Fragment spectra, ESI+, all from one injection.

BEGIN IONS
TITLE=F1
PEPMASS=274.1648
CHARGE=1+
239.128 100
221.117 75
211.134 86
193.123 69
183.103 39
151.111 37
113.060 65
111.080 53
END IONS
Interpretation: C13H24NO5+; most likely C13H20O5 as [M+NH4]+. No structure assigned. Retention time: 1.5 min. Energy setting: 30.
Peaks:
111.080 = C7H11O+
113.060 = C6H9O2+
151.111 = C10H15O+
193.123 = C12H17O2+ loss of CH7NO3
221.117 = C13H17O3+ loss of 2 H2O + NH3
239.128 = C13H19O4+ loss of H2O + NH3
Chance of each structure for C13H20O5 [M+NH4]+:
CC1CC(C)(C2OC(=O)C(C)C(O)C2C)OC1=O, p=19%
CC(=O)C1(C)CC2(O)CC(C)(C(C)=O)OC2(C)O1, p=8%
something else, p=73%

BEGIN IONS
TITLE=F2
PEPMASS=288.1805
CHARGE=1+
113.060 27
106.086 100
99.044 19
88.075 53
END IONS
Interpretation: Ion formula C14H26NO5+; adduct and structure open. Retention time: 1.5 min. Energy setting: 30.
Peaks:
88.075 = C4H10NO+
99.044 = C5H7O2+
106.086 = C4H12NO2+
113.060 = C6H9O2+

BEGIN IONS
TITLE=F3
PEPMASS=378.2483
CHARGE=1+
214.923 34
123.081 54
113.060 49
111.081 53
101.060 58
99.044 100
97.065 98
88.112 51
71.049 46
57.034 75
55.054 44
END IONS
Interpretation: Ion formula C18H36NO7+; adduct and structure open. Retention time: 1.5 min. Energy setting: 30.
Peaks:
55.054 = C4H7+
57.034 = C3H5O+
71.049 = C4H7O+
88.112 = C5H14N+
97.065 = C6H9O+
99.044 = C5H7O2+
101.060 = C5H9O2+
111.081 = C7H11O+
113.060 = C6H9O2+
123.081 = C8H11O+

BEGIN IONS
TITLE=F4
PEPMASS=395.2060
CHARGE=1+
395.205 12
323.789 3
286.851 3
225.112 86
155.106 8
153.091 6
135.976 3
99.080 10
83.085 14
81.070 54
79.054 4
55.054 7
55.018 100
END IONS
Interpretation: Tentative composition C21H31O7+. Retention time: 1.5 min. Energy setting: 30.
Peaks:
55.018 = C3H3O+
55.054 = C4H7+
79.054 = C6H7+
81.070 = C6H9+
83.085 = C6H11+
99.080 = C6H11O+
153.091 = C9H13O2+
155.106 = C9H15O2+
225.112 = C12H17O4+
395.205 = C21H31O7+ (precursor)

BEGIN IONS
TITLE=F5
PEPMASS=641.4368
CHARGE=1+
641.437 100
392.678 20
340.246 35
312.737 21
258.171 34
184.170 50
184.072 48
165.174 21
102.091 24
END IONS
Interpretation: No confident match or formula. Retention time: 1.5 min. Energy setting: 30.

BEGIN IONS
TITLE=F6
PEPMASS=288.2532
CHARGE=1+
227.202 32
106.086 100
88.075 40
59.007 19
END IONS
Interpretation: [M+H]+ of C16H33NO3: Lauryl diethanolamide, CCCCCCCCCCCC(=O)N(CCO)CCO, or an isomer much like it. Class: Fatty Acyls. Retention time: 1.6 min. Energy setting: 30.
Peaks:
88.075 = C4H10NO+
106.086 = C4H12NO2+
Chance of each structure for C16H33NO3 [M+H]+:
Lauryl diethanolamide, CCCCCCCCCCCC(=O)N(CCO)CCO, p=16%
something else, p=84%

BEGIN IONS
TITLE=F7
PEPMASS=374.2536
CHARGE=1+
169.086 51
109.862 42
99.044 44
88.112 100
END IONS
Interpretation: Ion formula C19H36NO6+; adduct and structure open. Retention time: 1.6 min. Energy setting: 30.
Peaks:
88.112 = C5H14N+
99.044 = C5H7O2+
169.086 = C9H13O3+

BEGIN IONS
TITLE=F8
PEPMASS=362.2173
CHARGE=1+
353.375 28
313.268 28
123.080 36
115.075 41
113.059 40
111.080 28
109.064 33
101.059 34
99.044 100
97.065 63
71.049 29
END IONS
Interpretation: Ion formula C17H32NO7+; adduct and structure open. Retention time: 1.5 min. Energy setting: 30.
Peaks:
71.049 = C4H7O+
97.065 = C6H9O+
99.044 = C5H7O2+
101.059 = C5H9O2+
109.064 = C7H9O+
111.080 = C7H11O+
113.059 = C6H9O2+
115.075 = C6H11O2+
123.080 = C8H11O+

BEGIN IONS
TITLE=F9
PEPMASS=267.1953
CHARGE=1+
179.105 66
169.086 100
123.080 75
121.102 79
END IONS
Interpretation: Ion formula C16H27O3+; adduct and structure open. Retention time: 1.5 min. Energy setting: 30.
Peaks:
121.102 = C9H13+
123.080 = C8H11O+
169.086 = C9H13O3+ loss of C7H14
179.105 = C11H15O2+ loss of C5H12O
Chance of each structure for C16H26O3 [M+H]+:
4-hydroxy-6-(2-methyldecyl)-pyran-2-one, CCCCCCCCC(C)Cc1cc(O)cc(=O)o1, p=9%
4-hydroxy-6-undecylpyran-2-one, CCCCCCCCCCCc1cc(O)cc(=O)o1, p=6%
something else, p=85%

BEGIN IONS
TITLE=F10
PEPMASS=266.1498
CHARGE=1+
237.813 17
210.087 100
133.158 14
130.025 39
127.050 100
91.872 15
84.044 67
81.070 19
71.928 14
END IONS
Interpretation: C13H20N3O3+; most likely C13H19N3O3 as [M+H]+. No structure assigned. Retention time: 1.6 min. Energy setting: 30.
Peaks:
81.070 = C6H9+
84.044 = C4H6NO+
127.050 = C5H7N2O2+
130.025 = C3H4N3O3+
210.087 = C9H12N3O3+ loss of C4H8
Chance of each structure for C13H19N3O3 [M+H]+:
C=CCn1c(=O)n(CC=C)c(=O)n(C(C)(C)C)c1=O (in silico), p=10%
1-butyl-3,5-bis(prop-2-enyl)-1,3,5-triazinane-2,4,6-trione, C=CCn1c(=O)n(CC=C)c(=O)n(CCCC)c1=O, p=4%
something else, p=86%

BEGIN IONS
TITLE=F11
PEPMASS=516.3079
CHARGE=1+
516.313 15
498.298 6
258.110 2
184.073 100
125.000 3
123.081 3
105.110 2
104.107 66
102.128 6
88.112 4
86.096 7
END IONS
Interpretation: lysophosphatidylcholine; LPC 18:4; C26H46NO7P; [M+H]+. Double-bond position and branching are not determined. Retention time: 1.6 min. Energy setting: 30.
Peaks:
86.096 = C5H12N+
88.112 = C5H14N+
102.128 = C6H16N+
104.107 = C5H14NO+
184.073 = C5H15NO4P+
498.298 = C26H45NO6P+ loss of H2O
516.313 = C26H47NO7P+ (precursor)

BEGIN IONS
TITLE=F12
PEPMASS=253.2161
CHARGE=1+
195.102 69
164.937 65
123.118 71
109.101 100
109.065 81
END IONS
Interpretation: Ion formula C16H29O2+; adduct and structure open. Retention time: 1.5 min. Energy setting: 30.
Peaks:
109.065 = C7H9O+
109.101 = C8H13+
123.118 = C9H15+

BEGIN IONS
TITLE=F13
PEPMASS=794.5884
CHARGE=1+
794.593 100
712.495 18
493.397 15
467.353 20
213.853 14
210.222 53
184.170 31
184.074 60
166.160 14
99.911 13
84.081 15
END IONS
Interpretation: No confident match or formula. Retention time: 1.5 min. Energy setting: 30.

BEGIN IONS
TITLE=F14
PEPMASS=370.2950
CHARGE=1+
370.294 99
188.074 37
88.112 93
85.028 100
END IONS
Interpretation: Ion formula C21H40NO4+; adduct and structure open. Retention time: 1.5 min. Energy setting: 30.
Peaks:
85.028 = C4H5O2+
88.112 = C5H14N+
370.294 = C21H40NO4+ (precursor)

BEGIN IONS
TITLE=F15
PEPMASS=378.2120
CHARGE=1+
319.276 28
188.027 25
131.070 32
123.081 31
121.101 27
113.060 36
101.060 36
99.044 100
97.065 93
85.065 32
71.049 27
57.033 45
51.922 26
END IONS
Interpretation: C17H32NO8+; most likely C17H28O8 as [M+NH4]+. No structure assigned. Retention time: 1.6 min. Energy setting: 30.
Peaks:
57.033 = C3H5O+
71.049 = C4H7O+
85.065 = C5H9O+
97.065 = C6H9O+
99.044 = C5H7O2+
101.060 = C5H9O2+
113.060 = C6H9O2+
121.101 = C9H13+
123.081 = C8H11O+
131.070 = C6H11O3+
Chance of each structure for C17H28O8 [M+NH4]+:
C(OCC(COCC1CO1)(COCC1CO1)COCC1CO1)C1CO1, p=28%
CCC(=O)OCC(COC(=O)CC)(COC(=O)CC)COC(=O)CC, p=5%
something else, p=67%

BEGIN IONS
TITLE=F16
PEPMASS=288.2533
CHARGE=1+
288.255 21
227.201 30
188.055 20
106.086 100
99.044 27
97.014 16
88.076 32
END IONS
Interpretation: [M+H]+ of C16H33NO3: Lauryl diethanolamide, CCCCCCCCCCCC(=O)N(CCO)CCO, or an isomer much like it. Class: Fatty Acyls. Retention time: 1.5 min. Energy setting: 30.
Peaks:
88.076 = C4H10NO+
99.044 = C5H7O2+
106.086 = C4H12NO2+
227.201 = C14H27O2+ loss of C2H7NO
288.255 = C16H34NO3+ (precursor)
Chance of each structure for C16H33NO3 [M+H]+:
Lauryl diethanolamide, CCCCCCCCCCCC(=O)N(CCO)CCO, p=15%
something else, p=85%

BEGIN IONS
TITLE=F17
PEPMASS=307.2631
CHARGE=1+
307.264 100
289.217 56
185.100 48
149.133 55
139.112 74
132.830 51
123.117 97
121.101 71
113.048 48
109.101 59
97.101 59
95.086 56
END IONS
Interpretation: Ion formula C20H35O2+; adduct and structure open. Retention time: 1.5 min. Energy setting: 30.
Peaks:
95.086 = C7H11+
97.101 = C7H13+
109.101 = C8H13+
121.101 = C9H13+
123.117 = C9H15+
139.112 = C9H15O+
149.133 = C11H17+
307.264 = C20H35O2+ (precursor)
Chance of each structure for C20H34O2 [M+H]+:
Incensole, CC1=CCC2(C(C)C)CCC(C)(O2)C(O)CCC(C)=CCC1, p=20%
Crinitol, CC(C)=CCCC(C)=CC(O)CC(C)=CCCC(C)=CCO, p=6%
something else, p=74%

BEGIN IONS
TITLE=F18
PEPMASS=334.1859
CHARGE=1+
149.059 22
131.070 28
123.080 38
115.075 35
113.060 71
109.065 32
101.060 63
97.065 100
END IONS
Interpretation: Ion formula C15H28NO7+; adduct and structure open. Retention time: 1.6 min. Energy setting: 30.
Peaks:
97.065 = C6H9O+
101.060 = C5H9O2+
109.065 = C7H9O+
113.060 = C6H9O2+
115.075 = C6H11O2+
123.080 = C8H11O+
131.070 = C6H11O3+
149.059 = C9H9O2+

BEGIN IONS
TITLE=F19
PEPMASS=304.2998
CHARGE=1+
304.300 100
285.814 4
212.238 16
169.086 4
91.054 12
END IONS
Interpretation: Ion formula C21H38N+; adduct and structure open. Class: Benzene and substituted derivatives. Retention time: 1.5 min. Energy setting: 30.
Peaks:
91.054 = C7H7+
212.238 = C14H30N+ loss of C7H8
304.300 = C21H38N+ (precursor)

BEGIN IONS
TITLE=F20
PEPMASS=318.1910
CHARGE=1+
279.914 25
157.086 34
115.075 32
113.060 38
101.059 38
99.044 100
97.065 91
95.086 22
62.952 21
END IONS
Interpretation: C15H28NO6+; most likely C15H24O6 as [M+NH4]+. No structure assigned. Retention time: 1.5 min. Energy setting: 30.
Peaks:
95.086 = C7H11+
97.065 = C6H9O+
99.044 = C5H7O2+
101.059 = C5H9O2+
113.060 = C6H9O2+
115.075 = C6H11O2+
157.086 = C8H13O3+

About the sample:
Instrument: Thermo Orbitrap ID-X Tribrid
Study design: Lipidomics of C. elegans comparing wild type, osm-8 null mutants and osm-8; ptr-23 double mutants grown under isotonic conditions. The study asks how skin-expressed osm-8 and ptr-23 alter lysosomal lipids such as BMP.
Run type: pooled QC
Method: positive mode lipidomics, C18
Sample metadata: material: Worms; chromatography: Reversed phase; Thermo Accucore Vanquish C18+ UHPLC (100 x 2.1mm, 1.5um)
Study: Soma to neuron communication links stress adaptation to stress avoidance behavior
